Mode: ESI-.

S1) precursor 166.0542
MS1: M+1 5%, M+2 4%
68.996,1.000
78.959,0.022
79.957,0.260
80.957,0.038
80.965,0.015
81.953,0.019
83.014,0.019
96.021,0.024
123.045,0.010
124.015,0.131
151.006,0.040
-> No confident match or formula. Eluted at 449 s. Collision energy 40.

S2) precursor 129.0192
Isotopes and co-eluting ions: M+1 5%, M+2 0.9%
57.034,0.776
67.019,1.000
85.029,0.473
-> Composition C5H5O4-; not identified further. (p = 1.00). Eluted at 449 s. Collision energy 40.
Peak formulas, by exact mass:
57.034 = C3H5O- (C2O3 lost)
67.019 = C4H3O- (CH2O3 lost)
85.029 = C4H5O2- (CO2 lost)

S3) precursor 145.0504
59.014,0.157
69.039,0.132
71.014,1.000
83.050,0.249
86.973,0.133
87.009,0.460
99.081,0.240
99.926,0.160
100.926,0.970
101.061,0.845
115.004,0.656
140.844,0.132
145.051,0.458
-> Composition C6H9O4-; not identified further. (p = 1.00). Eluted at 449 s. Collision energy 40.
Peak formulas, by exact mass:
59.014 = C2H3O2- (C4H6O2 lost)
71.014 = C3H3O2- (C3H6O2 lost)
83.050 = C5H7O- (CH2O3 lost)
87.009 = C3H3O3- (C3H6O lost)
101.061 = C5H9O2- (CO2 lost)
115.004 = C4H3O4- (C2H6 lost)
145.051 = C6H9O4- (precursor)

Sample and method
MS platform: Thermo Q Exactive HF-X Orbitrap
Run type: pooled QC
Method: data-dependent MS/MS, negative mode
Sample: material: Brain; chromatography: HILIC; SeQuant ZIC- pHILIC (150 x 2.1mm,5um)
Project: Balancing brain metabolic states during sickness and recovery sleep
